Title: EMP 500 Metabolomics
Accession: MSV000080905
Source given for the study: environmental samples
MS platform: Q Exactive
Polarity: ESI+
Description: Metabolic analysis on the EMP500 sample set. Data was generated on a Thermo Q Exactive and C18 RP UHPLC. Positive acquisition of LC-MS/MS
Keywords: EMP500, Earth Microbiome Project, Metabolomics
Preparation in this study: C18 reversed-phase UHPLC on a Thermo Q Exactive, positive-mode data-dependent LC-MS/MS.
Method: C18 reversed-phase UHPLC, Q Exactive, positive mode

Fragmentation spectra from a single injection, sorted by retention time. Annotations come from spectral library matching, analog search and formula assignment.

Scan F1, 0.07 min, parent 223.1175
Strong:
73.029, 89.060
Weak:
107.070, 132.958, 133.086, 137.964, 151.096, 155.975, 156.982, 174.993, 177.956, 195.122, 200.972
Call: Likely formula C9H18O6 ([M+H]+, ion C9H19O6+).
Chance of each structure for C9H18O6 [M+H]+: 62% 2-[2-[2-(2-hydroxyethoxy)ethoxy]ethoxy]ethyl formate, O=COCCOCCOCCOCCO; 38% none of these
Annotated peaks: 73.029: C3H5O2+; 89.060: C4H9O2+; 133.086: C6H13O3+ (C3H6O3 lost); 195.122: C8H19O5+ (CO lost)

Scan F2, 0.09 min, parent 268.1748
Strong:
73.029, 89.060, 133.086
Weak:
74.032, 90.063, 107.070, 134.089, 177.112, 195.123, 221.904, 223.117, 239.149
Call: Likely formula C11H22O6 ([M+NH4]+, ion C11H26NO6+).
Chance of each structure for C11H22O6 [M+NH4]+: 10% CCOCCOCCOCCOCCOC=O (in silico); 9% 3-[2-[2-[2-(2-hydroxyethoxy)ethoxy]ethoxy]ethoxy]propanal, O=CCCOCCOCCOCCOCCO; 4% 2-[2-[2-[2-(oxiran-2-ylmethoxy)ethoxy]ethoxy]ethoxy]ethanol, OCCOCCOCCOCCOCC1CO1; 77% none of these
Annotated peaks: 73.029: C3H5O2+; 89.060: C4H9O2+; 133.086: C6H13O3+; 177.112: C8H17O4+ (C3H9NO2 lost); 195.123: C8H19O5+ (C3H7NO lost); 223.117: C9H19O6+ (C2H7N lost); 239.149: C10H23O6+ (CH3N lost)

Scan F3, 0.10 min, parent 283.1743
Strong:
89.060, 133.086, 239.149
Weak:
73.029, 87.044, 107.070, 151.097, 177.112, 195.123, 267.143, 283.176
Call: Putatively Hexaethylene glycol (C12H26O7, [M+H]+): C(COCCOCCO)OCCOCCOCCO.
Annotated peaks: 87.044: C4H7O2+; 89.060: C4H9O2+; 133.086: C6H13O3+; 151.097: C6H15O4+; 177.112: C8H17O4+; 195.123: C8H19O5+ (C4H8O2 lost); 239.149: C10H23O6+ (C2H4O lost); 283.176: precursor

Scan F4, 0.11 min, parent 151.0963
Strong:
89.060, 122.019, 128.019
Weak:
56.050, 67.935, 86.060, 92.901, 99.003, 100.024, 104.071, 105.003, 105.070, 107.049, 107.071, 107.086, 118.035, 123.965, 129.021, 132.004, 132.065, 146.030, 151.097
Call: Likely formula C6H14O4 ([M+H]+, ion C6H15O4+).
Chance of each structure for C6H14O4 [M+H]+: 56% Triethylene glycol, OCCOCCOCCO; 44% none of these
Annotated peaks: 89.060: C4H9O2+ (C2H6O2 lost); 151.097: precursor

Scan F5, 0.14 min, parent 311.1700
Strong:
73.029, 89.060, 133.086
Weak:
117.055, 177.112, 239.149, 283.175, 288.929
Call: Likely formula C13H26O8 ([M+H]+, ion C13H27O8+).
Chance of each structure for C13H26O8 [M+H]+: 58% O=COCCOCCOCCOCCOCCOCCO; 3% O=C(O)CCOCCOCCOCCOCCOCCO; 39% none of these
Annotated peaks: 73.029: C3H5O2+; 89.060: C4H9O2+; 133.086: C6H13O3+; 177.112: C8H17O4+; 239.149: C10H23O6+ (C3H4O2 lost); 283.175: C12H27O7+ (CO lost)

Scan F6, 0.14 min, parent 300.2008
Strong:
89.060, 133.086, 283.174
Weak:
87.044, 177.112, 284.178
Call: C12H26O7, seen as [M+NH4]+; assigned to Hexaethylene glycol, OCCOCCOCCOCCOCCOCCO.
Chance of each structure for C12H26O7 [M+NH4]+: 94% Hexaethylene glycol, OCCOCCOCCOCCOCCOCCO; 6% none of these
Annotated peaks: 89.060: C4H9O2+; 133.086: C6H13O3+; 283.174: C12H27O7+ (NH3 lost)

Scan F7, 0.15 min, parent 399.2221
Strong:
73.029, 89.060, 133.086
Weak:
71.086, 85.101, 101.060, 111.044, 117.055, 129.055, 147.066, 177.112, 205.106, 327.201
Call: Likely formula C17H34O10 ([M+H]+, ion C17H35O10+).
Chance of each structure for C17H34O10 [M+H]+: 17% O=COCCOCCOCCOCCOCCOCCOCCOCCO (in silico); 15% O=C(O)CCOCCOCCOCCOCCOCCOCCOCCO; 68% none of these
Annotated peaks: 71.086: C5H11+; 73.029: C3H5O2+; 89.060: C4H9O2+; 133.086: C6H13O3+; 177.112: C8H17O4+

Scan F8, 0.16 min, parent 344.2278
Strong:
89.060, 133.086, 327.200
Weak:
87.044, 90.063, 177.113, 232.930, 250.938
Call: C14H30O8, seen as [M+NH4]+; assigned to heptaethylene glycol, OCCOCCOCCOCCOCCOCCOCCO.
Chance of each structure for C14H30O8 [M+NH4]+: 96% heptaethylene glycol, OCCOCCOCCOCCOCCOCCOCCO; 4% none of these
Annotated peaks: 89.060: C4H9O2+; 133.086: C6H13O3+; 177.113: C8H17O4+; 327.200: C14H31O8+ (NH3 lost)

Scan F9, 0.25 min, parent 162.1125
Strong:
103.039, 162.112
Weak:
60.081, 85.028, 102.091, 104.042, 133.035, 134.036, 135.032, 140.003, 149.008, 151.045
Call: Ion formula C7H16NO3+; adduct and structure open. Class: Organonitrogen compounds.
Annotated peaks: 60.081: C3H10N+; 85.028: C4H5O2+ (C3H11NO lost); 102.091: C5H12NO+ (C2H4O2 lost); 103.039: C4H7O3+ (C3H9N lost); 162.112: precursor

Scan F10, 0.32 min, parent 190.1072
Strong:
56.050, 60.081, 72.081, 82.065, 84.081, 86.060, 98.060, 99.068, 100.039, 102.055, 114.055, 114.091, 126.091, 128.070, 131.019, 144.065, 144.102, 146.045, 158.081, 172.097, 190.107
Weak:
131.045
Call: Ion formula C8H16NO4+; adduct and structure open.
Annotated peaks: 56.050: C3H6N+; 60.081: C3H10N+; 72.081: C4H10N+; 82.065: C5H8N+; 84.081: C5H10N+; 86.060: C4H8NO+; 98.060: C5H8NO+ (C3H8O3 lost); 100.039: C4H6NO2+ (C4H10O2 lost); 102.055: C4H8NO2+ (C4H8O2 lost); 114.055: C5H8NO2+ (C3H8O2 lost); 114.091: C6H12NO+ (C2H4O3 lost); 126.091: C7H12NO+ (CH2O2 + H2O lost); 128.070: C6H10NO2+ (C2H6O2 lost); 144.065: C6H10NO3+ (C2H6O lost); 144.102: C7H14NO2+ (CH2O2 lost); 146.045: C5H8NO4+ (C3H8 lost); 158.081: C7H12NO3+ (CH4O lost); 172.097: C8H14NO3+ (H2O lost); 190.107: precursor

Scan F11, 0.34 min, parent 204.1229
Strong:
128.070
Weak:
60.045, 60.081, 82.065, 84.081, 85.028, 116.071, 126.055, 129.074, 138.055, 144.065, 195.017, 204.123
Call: Ion formula C9H18NO4+; adduct and structure open.
Annotated peaks: 82.065: C5H8N+; 85.028: C4H5O2+; 128.070: C6H10NO2+ (C3H8O2 lost); 138.055: C7H8NO2+ (C2H10O2 lost); 144.065: C6H10NO3+ (C3H8O lost); 204.123: precursor

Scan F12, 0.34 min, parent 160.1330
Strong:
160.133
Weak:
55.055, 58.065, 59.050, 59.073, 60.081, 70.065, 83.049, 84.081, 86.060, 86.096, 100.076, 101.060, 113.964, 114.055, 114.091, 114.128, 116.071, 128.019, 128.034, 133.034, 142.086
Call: Ion formula C8H18NO2+; adduct and structure open.
Annotated peaks: 55.055: C4H7+; 58.065: C3H8N+; 59.050: C3H7O+; 60.081: C3H10N+; 84.081: C5H10N+ (C3H8O2 lost); 101.060: C5H9O2+ (C3H9N lost); 114.091: C6H12NO+ (C2H6O lost); 114.128: C7H16N+ (CH2O2 lost); 160.133: precursor

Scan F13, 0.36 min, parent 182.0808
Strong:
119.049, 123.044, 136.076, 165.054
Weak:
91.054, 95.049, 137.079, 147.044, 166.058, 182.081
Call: Neutral formula C9H11NO3 ([M+H]+); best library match Tyrosine, SMILES NC(Cc1ccc(O)cc1)C(=O)O. Isomers are not excluded.
Annotated peaks: 91.054: C7H7+ (C2H5NO3 lost); 95.049: C6H7O+ (C3H5NO2 lost); 119.049: C8H7O+ (CH5NO2 lost); 123.044: C7H7O2+ (C2H5NO lost); 136.076: C8H10NO+ (CH2O2 lost); 147.044: C9H7O2+ (H2O + NH3 lost); 165.054: C9H9O3+ (NH3 lost); 182.081: precursor

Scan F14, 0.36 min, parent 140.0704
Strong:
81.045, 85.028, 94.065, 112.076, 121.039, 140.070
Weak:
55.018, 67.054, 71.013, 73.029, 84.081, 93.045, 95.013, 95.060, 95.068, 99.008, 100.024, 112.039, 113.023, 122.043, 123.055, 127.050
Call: Ion formula C7H10NO2+; adduct and structure open.
Annotated peaks: 55.018: C3H3O+ (C4H7NO lost); 67.054: C5H7+ (C2H3NO2 lost); 71.013: C3H3O2+ (C4H7N lost); 73.029: C3H5O2+ (C4H5N lost); 84.081: C5H10N+ (C2O2 lost); 85.028: C4H5O2+ (C3H5N lost); 94.065: C6H8N+ (CH2O2 lost); 112.039: C5H6NO2+ (C2H4 lost); 112.076: C6H10NO+ (CO lost); 140.070: precursor

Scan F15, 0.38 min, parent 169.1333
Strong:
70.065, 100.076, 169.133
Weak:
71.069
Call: Likely formula C9H16N2O ([M+H]+, ion C9H17N2O+).
Annotated peaks: 70.065: C4H8N+ (C5H9NO lost); 100.076: C5H10NO+ (C4H7N lost); 169.133: precursor

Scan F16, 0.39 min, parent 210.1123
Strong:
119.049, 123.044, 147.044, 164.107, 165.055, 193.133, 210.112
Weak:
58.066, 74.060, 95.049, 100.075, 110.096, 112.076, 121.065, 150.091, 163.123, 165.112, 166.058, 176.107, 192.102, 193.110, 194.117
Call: Likely formula C11H15NO3 ([M+H]+, ion C11H16NO3+).
Chance of each structure for C11H15NO3 [M+H]+: 24% CN(C)C(Cc1ccc(O)cc1)C(=O)O; 76% none of these
Annotated peaks: 58.066: C3H8N+; 74.060: C3H8NO+; 110.096: C7H12N+; 112.076: C6H10NO+ (C5H6O2 lost); 119.049: C8H7O+ (C3H9NO2 lost); 121.065: C8H9O+ (C3H7NO2 lost); 123.044: C7H7O2+ (C4H9NO lost); 147.044: C9H7O2+ (C2H9NO lost); 150.091: C9H12NO+ (C2H4O2 lost); 164.107: C10H14NO+ (CH2O2 lost); 165.055: C9H9O3+ (C2H7N lost); 192.102: C11H14NO2+ (H2O lost); 210.112: precursor

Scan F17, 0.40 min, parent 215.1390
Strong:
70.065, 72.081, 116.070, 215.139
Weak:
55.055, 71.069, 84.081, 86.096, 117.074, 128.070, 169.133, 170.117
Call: Tentative: Valylproline (C10H18N2O3, [M+H]+), CC(C)C(N)C(=O)N1CCCC1C(=O)O, or a close isomer. Alternative with the same formula: H-Pro-Val-OH (CC(C)C(NC(=O)C1CCCN1)C(=O)O).
Annotated peaks: 55.055: C4H7+; 70.065: C4H8N+; 72.081: C4H10N+; 84.081: C5H10N+; 86.096: C5H12N+; 116.070: C5H10NO2+ (C5H9NO lost); 215.139: precursor

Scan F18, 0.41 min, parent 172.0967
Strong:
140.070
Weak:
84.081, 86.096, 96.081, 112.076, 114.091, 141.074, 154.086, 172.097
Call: Ion formula C8H14NO3+; adduct and structure open.
Annotated peaks: 86.096: C5H12N+ (C3H2O3 lost); 96.081: C6H10N+ (C2H4O3 lost); 112.076: C6H10NO+ (C2H4O2 lost); 140.070: C7H10NO2+ (CH4O lost); 172.097: precursor

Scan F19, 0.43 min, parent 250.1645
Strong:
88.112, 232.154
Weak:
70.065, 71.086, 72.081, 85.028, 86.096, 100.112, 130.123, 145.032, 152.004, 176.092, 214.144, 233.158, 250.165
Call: Likely formula C11H23NO5 ([M+H]+, ion C11H24NO5+). Class: Organooxygen compounds.
Chance of each structure for C11H23NO5 [M+H]+: 9% 3,4,5,6-tetrahydroxy-2-(pentylamino)hexanal, CCCCCNC(C=O)C(O)C(O)C(O)CO; 4% CC(C)CCNCC1OC(O)(CO)C(O)C1O; 3% CC(C)CCNC(C=O)C(O)C(O)C(O)CO (in silico); 84% none of these
Annotated peaks: 71.086: C5H11+; 86.096: C5H12N+; 88.112: C5H14N+; 100.112: C6H14N+; 176.092: C7H14NO4+ (C4H10O lost); 214.144: C11H20NO3+ (2 H2O lost); 232.154: C11H22NO4+ (H2O lost); 250.165: precursor

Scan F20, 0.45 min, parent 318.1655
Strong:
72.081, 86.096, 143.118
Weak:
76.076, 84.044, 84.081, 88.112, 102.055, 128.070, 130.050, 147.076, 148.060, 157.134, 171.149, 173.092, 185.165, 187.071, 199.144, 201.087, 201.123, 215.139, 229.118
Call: Likely formula C13H23N3O6 ([M+H]+, ion C13H24N3O6+).
Chance of each structure for C13H23N3O6 [M+H]+: 9% Ala-Val-Glu, CC(N)C(=O)NC(C(=O)NC(CCC(=O)O)C(=O)O)C(C)C; 7% Val-Ala-Glu, CC(NC(=O)C(N)C(C)C)C(=O)NC(CCC(=O)O)C(=O)O; 3% Gly-Ile-Glu, CCC(C)C(NC(=O)CN)C(=O)NC(CCC(=O)O)C(=O)O; 81% none of these
Annotated peaks: 72.081: C4H10N+; 76.076: C3H10NO+; 84.044: C4H6NO+; 84.081: C5H10N+; 86.096: C5H12N+; 88.112: C5H14N+; 102.055: C4H8NO2+; 128.070: C6H10NO2+; 130.050: C5H8NO3+; 143.118: C7H15N2O+; 147.076: C5H11N2O3+; 148.060: C5H10NO4+; 157.134: C8H17N2O+; 171.149: C9H19N2O+; 173.092: C7H13N2O3+; 185.165: C10H21N2O+; 187.071: C7H11N2O4+; 199.144: C10H19N2O2+; 201.087: C8H13N2O4+; 201.123: C9H17N2O3+; 215.139: C10H19N2O3+; 229.118: C10H17N2O4+ (C3H7NO2 lost)

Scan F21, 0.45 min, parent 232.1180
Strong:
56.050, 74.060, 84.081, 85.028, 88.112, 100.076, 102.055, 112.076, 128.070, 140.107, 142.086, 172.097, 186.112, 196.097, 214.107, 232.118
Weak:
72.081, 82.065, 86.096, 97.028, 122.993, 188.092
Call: Likely formula C10H17NO5 ([M+H]+, ion C10H18NO5+).
Chance of each structure for C10H17NO5 [M+H]+: 6% CCC(C)C(=O)C(=O)NC(C(=O)O)C(C)O (in silico); 4% CC(C)CC(=O)C(=O)NC(C(=O)O)C(C)O (in silico); 90% none of these
Annotated peaks: 56.050: C3H6N+; 72.081: C4H10N+; 74.060: C3H8NO+; 82.065: C5H8N+; 84.081: C5H10N+; 85.028: C4H5O2+; 86.096: C5H12N+; 88.112: C5H14N+; 97.028: C5H5O2+; 100.076: C5H10NO+; 102.055: C4H8NO2+; 112.076: C6H10NO+; 128.070: C6H10NO2+; 140.107: C8H14NO+ (C2H4O4 lost); 142.086: C7H12NO2+ (C3H6O3 lost); 172.097: C8H14NO3+ (C2H4O2 lost); 186.112: C9H16NO3+ (CH2O2 lost); 188.092: C8H14NO4+ (C2H4O lost); 196.097: C10H14NO3+ (2 H2O lost); 214.107: C10H16NO4+ (H2O lost); 232.118: precursor

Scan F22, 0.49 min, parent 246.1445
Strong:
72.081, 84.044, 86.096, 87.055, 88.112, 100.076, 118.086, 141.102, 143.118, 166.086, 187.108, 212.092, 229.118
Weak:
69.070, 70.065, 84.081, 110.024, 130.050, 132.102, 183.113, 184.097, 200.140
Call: Likely formula C10H19N3O4 ([M+H]+, ion C10H20N3O4+).
Annotated peaks: 69.070: C5H9+; 70.065: C4H8N+; 72.081: C4H10N+; 84.044: C4H6NO+; 84.081: C5H10N+; 86.096: C5H12N+; 87.055: C3H7N2O+; 88.112: C5H14N+; 100.076: C5H10NO+; 110.024: C5H4NO2+; 118.086: C5H12NO2+; 130.050: C5H8NO3+; 132.102: C6H14NO2+; 141.102: C7H13N2O+; 143.118: C7H15N2O+; 166.086: C9H12NO2+ (CH8N2O2 lost); 183.113: C9H15N2O2+ (CH5NO2 lost); 184.097: C9H14NO3+ (CH6N2O lost); 187.108: C8H15N2O3+ (C2H5NO lost); 200.140: C9H18N3O2+ (CH2O2 lost); 229.118: C10H17N2O4+ (NH3 lost)

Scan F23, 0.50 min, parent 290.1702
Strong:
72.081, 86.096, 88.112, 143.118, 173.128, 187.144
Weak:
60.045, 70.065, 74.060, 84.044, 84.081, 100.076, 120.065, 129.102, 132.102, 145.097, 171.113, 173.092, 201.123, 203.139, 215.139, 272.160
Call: Likely formula C12H23N3O5 ([M+H]+, ion C12H24N3O5+).
Chance of each structure for C12H23N3O5 [M+H]+: 23% Gly-Ile-Thr, CCC(C)C(NC(=O)CN)C(=O)NC(C(=O)O)C(C)O; 5% Gly-Leu-Thr, CC(C)CC(NC(=O)CN)C(=O)NC(C(=O)O)C(C)O; 72% none of these
Annotated peaks: 60.045: C2H6NO+; 70.065: C4H8N+; 72.081: C4H10N+; 74.060: C3H8NO+; 84.044: C4H6NO+; 84.081: C5H10N+; 86.096: C5H12N+; 88.112: C5H14N+; 100.076: C5H10NO+; 120.065: C4H10NO3+; 129.102: C6H13N2O+; 132.102: C6H14NO2+; 143.118: C7H15N2O+; 145.097: C6H13N2O2+; 171.113: C8H15N2O2+; 173.092: C7H13N2O3+; 173.128: C8H17N2O2+; 187.144: C9H19N2O2+; 201.123: C9H17N2O3+ (C3H7NO2 lost); 203.139: C9H19N2O3+ (C3H5NO2 lost); 215.139: C10H19N2O3+ (C2H5NO2 lost); 272.160: C12H22N3O4+ (H2O lost)

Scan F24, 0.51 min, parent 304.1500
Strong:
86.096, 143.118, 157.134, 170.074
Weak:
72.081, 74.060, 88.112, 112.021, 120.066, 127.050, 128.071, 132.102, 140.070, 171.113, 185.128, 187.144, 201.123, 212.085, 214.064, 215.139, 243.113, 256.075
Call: Likely formula C12H21N3O6 ([M+H]+, ion C12H22N3O6+).
Annotated peaks: 72.081: C4H10N+; 74.060: C3H8NO+; 86.096: C5H12N+; 88.112: C5H14N+; 120.066: C4H10NO3+; 127.050: C5H7N2O2+; 128.071: C6H10NO2+; 132.102: C6H14NO2+; 140.070: C7H10NO2+; 143.118: C7H15N2O+; 157.134: C8H17N2O+; 171.113: C8H15N2O2+; 185.128: C9H17N2O2+; 187.144: C9H19N2O2+; 201.123: C9H17N2O3+; 215.139: C10H19N2O3+ (C2H3NO3 lost)

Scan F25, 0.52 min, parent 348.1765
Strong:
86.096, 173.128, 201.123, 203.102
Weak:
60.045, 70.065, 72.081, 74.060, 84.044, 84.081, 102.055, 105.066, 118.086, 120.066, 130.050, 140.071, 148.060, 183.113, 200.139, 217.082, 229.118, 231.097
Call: Likely formula C14H25N3O7 ([M+H]+, ion C14H26N3O7+).
Chance of each structure for C14H25N3O7 [M+H]+: 14% Leu-Ser-Glu, CC(C)CC(N)C(=O)NC(CO)C(=O)NC(CCC(=O)O)C(=O)O; 86% none of these
Annotated peaks: 60.045: C2H6NO+; 70.065: C4H8N+; 72.081: C4H10N+; 74.060: C3H8NO+; 84.044: C4H6NO+; 84.081: C5H10N+; 86.096: C5H12N+; 102.055: C4H8NO2+; 105.066: C3H9N2O2+; 118.086: C5H12NO2+; 120.066: C4H10NO3+; 130.050: C5H8NO3+; 140.071: C7H10NO2+; 148.060: C5H10NO4+; 173.128: C8H17N2O2+; 183.113: C9H15N2O2+; 200.139: C9H18N3O2+; 201.123: C9H17N2O3+; 203.102: C8H15N2O4+; 217.082: C8H13N2O5+; 229.118: C10H17N2O4+; 231.097: C9H15N2O5+
